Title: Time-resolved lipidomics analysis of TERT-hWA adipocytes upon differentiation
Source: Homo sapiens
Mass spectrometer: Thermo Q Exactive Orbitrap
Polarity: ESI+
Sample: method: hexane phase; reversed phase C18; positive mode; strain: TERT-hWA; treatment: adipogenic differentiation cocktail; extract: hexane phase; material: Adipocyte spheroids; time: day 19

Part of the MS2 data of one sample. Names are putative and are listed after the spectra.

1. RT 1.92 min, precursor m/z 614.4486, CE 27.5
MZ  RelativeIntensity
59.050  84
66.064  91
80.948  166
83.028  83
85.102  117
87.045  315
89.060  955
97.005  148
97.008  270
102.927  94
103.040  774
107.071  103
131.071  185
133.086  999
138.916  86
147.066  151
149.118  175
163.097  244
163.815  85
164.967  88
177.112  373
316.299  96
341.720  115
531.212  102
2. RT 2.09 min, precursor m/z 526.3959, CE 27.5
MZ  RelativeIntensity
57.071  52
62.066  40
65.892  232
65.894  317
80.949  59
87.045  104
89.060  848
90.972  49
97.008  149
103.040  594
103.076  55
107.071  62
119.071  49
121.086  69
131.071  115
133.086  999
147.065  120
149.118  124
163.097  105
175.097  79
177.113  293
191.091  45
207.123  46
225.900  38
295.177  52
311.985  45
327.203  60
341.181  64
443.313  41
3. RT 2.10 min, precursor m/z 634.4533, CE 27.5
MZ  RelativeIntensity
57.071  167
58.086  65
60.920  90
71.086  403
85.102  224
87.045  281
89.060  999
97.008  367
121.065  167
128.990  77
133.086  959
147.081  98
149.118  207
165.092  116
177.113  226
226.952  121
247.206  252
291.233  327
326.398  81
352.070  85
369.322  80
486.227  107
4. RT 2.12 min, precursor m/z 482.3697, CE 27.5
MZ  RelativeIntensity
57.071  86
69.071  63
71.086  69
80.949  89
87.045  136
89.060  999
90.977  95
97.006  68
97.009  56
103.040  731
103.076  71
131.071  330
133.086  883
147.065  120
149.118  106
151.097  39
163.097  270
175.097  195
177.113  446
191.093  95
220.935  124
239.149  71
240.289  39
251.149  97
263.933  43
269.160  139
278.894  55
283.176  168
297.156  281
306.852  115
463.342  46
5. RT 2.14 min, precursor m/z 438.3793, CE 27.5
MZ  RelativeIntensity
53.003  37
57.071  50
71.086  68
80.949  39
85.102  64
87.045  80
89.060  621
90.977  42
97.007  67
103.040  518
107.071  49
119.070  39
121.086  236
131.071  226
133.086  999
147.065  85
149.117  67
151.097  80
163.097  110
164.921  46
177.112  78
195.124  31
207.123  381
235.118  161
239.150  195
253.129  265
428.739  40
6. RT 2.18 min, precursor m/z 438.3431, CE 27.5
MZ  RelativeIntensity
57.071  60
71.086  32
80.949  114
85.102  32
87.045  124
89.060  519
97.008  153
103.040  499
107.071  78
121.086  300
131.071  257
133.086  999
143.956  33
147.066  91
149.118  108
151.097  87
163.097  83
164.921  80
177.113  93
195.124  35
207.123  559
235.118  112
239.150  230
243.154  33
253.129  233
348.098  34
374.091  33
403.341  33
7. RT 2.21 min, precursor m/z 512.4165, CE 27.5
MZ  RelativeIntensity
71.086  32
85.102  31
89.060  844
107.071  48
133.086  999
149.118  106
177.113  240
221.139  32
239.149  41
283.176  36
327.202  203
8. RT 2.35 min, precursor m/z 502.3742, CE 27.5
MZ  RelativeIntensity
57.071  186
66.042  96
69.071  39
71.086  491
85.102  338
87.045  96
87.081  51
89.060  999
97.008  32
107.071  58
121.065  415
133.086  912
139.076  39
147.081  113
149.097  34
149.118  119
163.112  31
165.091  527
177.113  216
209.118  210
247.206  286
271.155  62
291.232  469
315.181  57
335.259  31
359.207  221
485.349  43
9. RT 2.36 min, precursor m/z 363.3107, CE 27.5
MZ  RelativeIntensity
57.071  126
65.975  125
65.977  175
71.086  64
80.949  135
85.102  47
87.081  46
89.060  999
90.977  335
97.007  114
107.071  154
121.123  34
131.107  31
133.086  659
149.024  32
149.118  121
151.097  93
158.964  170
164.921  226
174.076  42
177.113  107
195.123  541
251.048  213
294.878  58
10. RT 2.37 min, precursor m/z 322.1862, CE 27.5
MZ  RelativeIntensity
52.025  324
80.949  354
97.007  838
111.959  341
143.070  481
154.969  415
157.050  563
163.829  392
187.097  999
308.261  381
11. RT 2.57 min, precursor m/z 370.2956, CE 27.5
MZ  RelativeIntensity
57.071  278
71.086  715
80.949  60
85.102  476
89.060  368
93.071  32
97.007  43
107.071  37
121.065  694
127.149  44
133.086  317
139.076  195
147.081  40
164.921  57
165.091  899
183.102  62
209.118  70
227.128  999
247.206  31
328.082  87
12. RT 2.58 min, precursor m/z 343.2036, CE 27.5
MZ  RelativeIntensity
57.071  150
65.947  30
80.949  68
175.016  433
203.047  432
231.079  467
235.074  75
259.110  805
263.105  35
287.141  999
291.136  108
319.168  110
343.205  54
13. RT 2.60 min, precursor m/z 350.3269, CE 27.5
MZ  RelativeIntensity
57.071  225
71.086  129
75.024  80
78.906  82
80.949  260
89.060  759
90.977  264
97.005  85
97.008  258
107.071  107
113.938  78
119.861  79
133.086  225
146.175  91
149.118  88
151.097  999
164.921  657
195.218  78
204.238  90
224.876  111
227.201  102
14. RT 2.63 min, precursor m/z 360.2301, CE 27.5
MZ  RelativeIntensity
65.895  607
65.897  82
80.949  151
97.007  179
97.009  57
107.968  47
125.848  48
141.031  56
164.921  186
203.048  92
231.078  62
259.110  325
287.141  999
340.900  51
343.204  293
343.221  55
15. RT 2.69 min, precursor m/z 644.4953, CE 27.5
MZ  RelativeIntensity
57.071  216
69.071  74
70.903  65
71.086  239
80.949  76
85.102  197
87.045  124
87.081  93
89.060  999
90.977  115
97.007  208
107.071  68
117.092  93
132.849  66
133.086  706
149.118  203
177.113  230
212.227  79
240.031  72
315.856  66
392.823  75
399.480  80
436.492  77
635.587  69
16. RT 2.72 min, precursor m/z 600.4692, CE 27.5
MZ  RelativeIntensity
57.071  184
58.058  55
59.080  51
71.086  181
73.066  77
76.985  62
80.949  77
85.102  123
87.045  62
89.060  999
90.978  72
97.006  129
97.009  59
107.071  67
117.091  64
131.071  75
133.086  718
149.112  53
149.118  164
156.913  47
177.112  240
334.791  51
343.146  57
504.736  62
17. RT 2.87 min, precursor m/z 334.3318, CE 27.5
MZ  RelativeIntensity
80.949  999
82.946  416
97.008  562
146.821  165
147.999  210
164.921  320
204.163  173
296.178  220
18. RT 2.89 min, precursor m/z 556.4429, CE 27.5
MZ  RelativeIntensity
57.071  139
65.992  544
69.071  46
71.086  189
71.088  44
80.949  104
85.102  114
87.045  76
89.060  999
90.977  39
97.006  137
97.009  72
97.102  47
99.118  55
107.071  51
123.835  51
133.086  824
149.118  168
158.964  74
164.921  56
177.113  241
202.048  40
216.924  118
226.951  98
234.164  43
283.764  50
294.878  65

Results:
1 (614.4486): Likely formula C30H60O11 ([M+NH4]+, ion C30H64NO11+). Class: Carboxylic acids and derivatives. Confidence 0.95.
Chance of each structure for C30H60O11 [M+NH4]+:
  0.10 CCCCCCCCCCCCOCCOCCOCCOCCOCCOCCOCCOCCOCC(=O)O
  0.08 CCCCCCCCOCCOCCOCCOCCOCCOCCOCCOCCOCC(=O)OC(C)(C)C
  0.82 something else
Peak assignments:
  59.050: C3H7O+
  85.102: C6H13+
  87.045: C4H7O2+
  89.060: C4H9O2+
  103.040: C4H7O3+
  107.071: C4H11O3+
  131.071: C6H11O3+
  133.086: C6H13O3+
  147.066: C6H11O4+
  149.118: C7H17O3+
  163.097: C7H15O4+
  164.967: C3HO8+
  177.112: C8H17O4+
2 (526.3959): Likely formula C26H52O9 ([M+NH4]+, ion C26H56NO9+). Class: Carboxylic acids and derivatives. Confidence 0.96.
Chance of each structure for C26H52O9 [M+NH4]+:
  0.17 CCCCCCCCCCCCOCCOCCOCCOCCOCCOCCOCC(=O)O
  0.06 CCCCCCCCOCCOCCOCCOCCOCCOCCOCC(=O)OC(C)(C)C
  0.04 CCCCCCCCCCCCOC(=O)COCCOCCOCCOCCOCCOCCO (in silico)
  0.73 something else
Peak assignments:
  57.071: C4H9+
  87.045: C4H7O2+
  89.060: C4H9O2+
  103.040: C4H7O3+
  103.076: C5H11O2+
  107.071: C4H11O3+
  119.071: C5H11O3+
  121.086: C5H13O3+
  131.071: C6H11O3+
  133.086: C6H13O3+
  147.065: C6H11O4+
  149.118: C7H17O3+
  163.097: C7H15O4+
  175.097: C8H15O4+
  177.113: C8H17O4+
  207.123: C9H19O5+
  327.203: C14H31O8+
  341.181: C14H29O9+
3 (634.4533): Tentative: Nonoxynol-9 (C33H60O10, [M+NH4]+), CCCCCCCCCc1ccc(OCCOCCOCCOCCOCCOCCOCCOCCOCCO)cc1, or a close isomer. Belongs to Benzenoids / Phenol ethers.
Peak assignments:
  57.071: C4H9+
  71.086: C5H11+
  85.102: C6H13+
  87.045: C4H7O2+
  89.060: C4H9O2+
  121.065: C8H9O+
  133.086: C6H13O3+
  147.081: C10H11O+
  165.092: C10H13O2+
  177.113: C8H17O4+
  247.206: C17H27O+
  291.233: C19H31O2+
4 (482.3697): Likely formula C24H48O8 ([M+NH4]+, ion C24H52NO8+). Class: Carboxylic acids and derivatives.
Peak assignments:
  57.071: C4H9+
  69.071: C5H9+
  71.086: C5H11+
  87.045: C4H7O2+
  89.060: C4H9O2+
  103.040: C4H7O3+
  103.076: C5H11O2+
  131.071: C6H11O3+
  133.086: C6H13O3+
  147.065: C6H11O4+
  149.118: C7H17O3+
  163.097: C7H15O4+
  175.097: C8H15O4+
  177.113: C8H17O4+
  191.093: C8H15O5+
  239.149: C10H23O6+
  251.149: C11H23O6+
  269.160: C11H25O7+
  283.176: C12H27O7+
  297.156: C12H25O8+
5 (438.3793): Likely formula C23H48O6 ([M+NH4]+, ion C23H52NO6+). Class: Organooxygen compounds.
Chance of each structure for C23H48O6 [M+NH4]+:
  0.49 2-[2-[2-[2-(2-tridecoxyethoxy)ethoxy]ethoxy]ethoxy]ethanol, CCCCCCCCCCCCCOCCOCCOCCOCCOCCO
  0.51 something else
Peak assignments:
  57.071: C4H9+
  71.086: C5H11+
  85.102: C6H13+
  87.045: C4H7O2+
  103.040: C4H7O3+
  107.071: C4H11O3+
  121.086: C5H13O3+
  131.071: C6H11O3+
  147.065: C6H11O4+
  149.117: C7H17O3+
  151.097: C6H15O4+
  163.097: C7H15O4+
  207.123: C9H19O5+
  239.150: C10H23O6+
6 (438.3431): Likely formula C22H44O7 ([M+NH4]+, ion C22H48NO7+). Class: Carboxylic acids and derivatives. Confidence 0.93.
Chance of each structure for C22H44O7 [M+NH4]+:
  0.15 3,6,9,12,15-Pentaoxaheptacosanoicacid, CCCCCCCCCCCCOCCOCCOCCOCCOCC(=O)O
  0.04 CCCCCCCCCCCCOC(=O)COCCOCCOCCOCCO (in silico)
  0.81 something else
Peak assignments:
  57.071: C4H9+
  87.045: C4H7O2+
  89.060: C4H9O2+
  103.040: C4H7O3+
  107.071: C4H11O3+
  121.086: C5H13O3+
  131.071: C6H11O3+
  133.086: C6H13O3+
  147.066: C6H11O4+
  149.118: C7H17O3+
  151.097: C6H15O4+
  163.097: C7H15O4+
  177.113: C8H17O4+
  207.123: C9H19O5+
  235.118: C10H19O6+
  239.150: C10H23O6+
  253.129: C10H21O7+
7 (512.4165): Likely formula C26H54O8 ([M+NH4]+, ion C26H58NO8+). Class: Organooxygen compounds. Confidence 0.95.
Chance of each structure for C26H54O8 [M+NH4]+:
  0.32 Dodecylheptaglycol, CCCCCCCCCCCCOCCOCCOCCOCCOCCOCCOCCO
  0.04 CCCCCCCCCCC(C)OCCOCCOCCOCCOCCOCCOCCO (in silico)
  0.64 something else
Peak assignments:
  89.060: C4H9O2+
  107.071: C4H11O3+
  133.086: C6H13O3+
  149.118: C7H17O3+
  177.113: C8H17O4+
  239.149: C10H23O6+
  327.202: C14H31O8+
8 (502.3742): Ion formula C27H52NO7+; adduct and structure open. Class: Benzene and substituted derivatives.
Peak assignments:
  57.071: C4H9+
  71.086: C5H11+
  85.102: C6H13+
  87.045: C4H7O2+
  87.081: C5H11O+
  107.071: C4H11O3+
  121.065: C8H9O+
  147.081: C10H11O+
  149.118: C7H17O3+
  165.091: C10H13O2+
  209.118: C12H17O3+
  247.206: C17H27O+
  271.155: C14H23O5+
  315.181: C16H27O6+
  359.207: C18H31O7+
  485.349: C27H49O7+
9 (363.3107): Likely formula C20H42O5 ([M+H]+, ion C20H43O5+). Class: Organooxygen compounds.
Chance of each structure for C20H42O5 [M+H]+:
  0.30 3,6,9,12-Tetraoxatetracosan-1-ol, CCCCCCCCCCCCOCCOCCOCCOCCO
  0.03 2-[2-[2-[2-(3-methylundecoxy)ethoxy]ethoxy]ethoxy]ethanol, CCCCCCCCC(C)CCOCCOCCOCCOCCO
  0.03 2-[2-[2-(2-dodecan-2-yloxyethoxy)ethoxy]ethoxy]ethanol, CCCCCCCCCCC(C)OCCOCCOCCOCCO
  0.64 something else
Peak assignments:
  57.071: C4H9+
  71.086: C5H11+
  85.102: C6H13+
  87.081: C5H11O+
  107.071: C4H11O3+
  149.118: C7H17O3+
  151.097: C6H15O4+
  195.123: C8H19O5+
10 (322.1862): Not annotated.
11 (370.2956): Likely formula C21H36O4 ([M+NH4]+, ion C21H40NO4+). Confidence 0.98.
Chance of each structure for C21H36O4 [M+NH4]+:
  0.30 CCCCCCC(C)(C)c1ccc(OCCOCCOCCO)cc1
  0.70 something else
Peak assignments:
  57.071: C4H9+
  71.086: C5H11+
  85.102: C6H13+
  121.065: C8H9O+
  127.149: C9H19+
  139.076: C8H11O2+
  147.081: C10H11O+
  165.091: C10H13O2+
  183.102: C10H15O3+
  227.128: C12H19O4+
12 (343.2036): Likely formula C18H31O4P ([M+H]+, ion C18H32O4P+).
Chance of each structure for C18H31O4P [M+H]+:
  0.33 (2,4-ditert-butylphenyl) diethyl phosphate, CCOP(=O)(OCC)Oc1ccc(C(C)(C)C)cc1C(C)(C)C
  0.13 2,6-ditert-butyl-4-diethoxyphosphorylphenol, CCOP(=O)(OCC)c1cc(C(C)(C)C)c(O)c(C(C)(C)C)c1
  0.54 something else
Peak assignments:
  57.071: C4H9+
  175.016: C6H8O4P+
  203.047: C8H12O4P+
  231.079: C10H16O4P+
  259.110: C12H20O4P+
  287.141: C14H24O4P+
  343.205: precursor
13 (350.3269): Likely formula C19H40O4 ([M+NH4]+, ion C19H44NO4+). Class: Organooxygen compounds. Confidence 0.90.
Chance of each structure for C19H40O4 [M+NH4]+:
  0.49 2-[2-(2-tridecoxyethoxy)ethoxy]ethanol, CCCCCCCCCCCCCOCCOCCOCCO
  0.05 2-[2-(2-tridecan-2-yloxyethoxy)ethoxy]ethanol, CCCCCCCCCCCC(C)OCCOCCOCCO
  0.46 something else
Peak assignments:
  57.071: C4H9+
  71.086: C5H11+
  107.071: C4H11O3+
  149.118: C7H17O3+
  151.097: C6H15O4+
14 (360.2301): Ion formula C18H35NO4P+; adduct and structure open. Another ion of the same compound would help confirm this. Confidence 0.95.
Peak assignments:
  141.031: C3H10O4P+
  203.048: C8H12O4P+
  259.110: C12H20O4P+
  287.141: C14H24O4P+
  343.204: C18H32O4P+
15 (644.4953): Likely formula C32H66O11 ([M+NH4]+, ion C32H70NO11+). Class: Organooxygen compounds.
Chance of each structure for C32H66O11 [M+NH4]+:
  0.53 CCCCCCCCCCCCOCCOCCOCCOCCOCCOCCOCCOCCOCCOCCO
  0.47 something else
Peak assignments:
  57.071: C4H9+
  69.071: C5H9+
  71.086: C5H11+
  85.102: C6H13+
  87.045: C4H7O2+
  87.081: C5H11O+
  89.060: C4H9O2+
  107.071: C4H11O3+
  117.092: C6H13O2+
  133.086: C6H13O3+
  149.118: C7H17O3+
  177.113: C8H17O4+
16 (600.4692): Level 3: C30H62O10 | [M+NH4]+ | Polidocanol or isomer | CCCCCCCCCCCCOCCOCCOCCOCCOCCOCCOCCOCCOCCO The spectrum does not place double bonds or branches. (Organic oxygen compounds / Organooxygen compounds).
Peak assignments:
  57.071: C4H9+
  71.086: C5H11+
  73.066: C4H9O+
  85.102: C6H13+
  89.060: C4H9O2+
  117.091: C6H13O2+
  133.086: C6H13O3+
  177.112: C8H17O4+
17 (334.3318): No annotation.
18 (556.4429): Likely formula C28H58O9 ([M+NH4]+, ion C28H62NO9+). Class: Organooxygen compounds. Confidence 0.99.
Chance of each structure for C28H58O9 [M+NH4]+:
  0.46 Octaethylene glycol monododecyl ether, CCCCCCCCCCCCOCCOCCOCCOCCOCCOCCOCCOCCO
  0.05 CCCCCCOCCOCCOCCOCCOCCOCCOCCOCCOCCCCCC
  0.03 CCCCCCCCCCCCC(O)COCCOCCOCCOCCOCCOCCOCCO
  0.46 something else
Peak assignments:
  57.071: C4H9+
  69.071: C5H9+
  71.086: C5H11+
  85.102: C6H13+
  87.045: C4H7O2+
  89.060: C4H9O2+
  97.102: C7H13+
  99.118: C7H15+
  107.071: C4H11O3+
  133.086: C6H13O3+
  149.118: C7H17O3+
  177.113: C8H17O4+
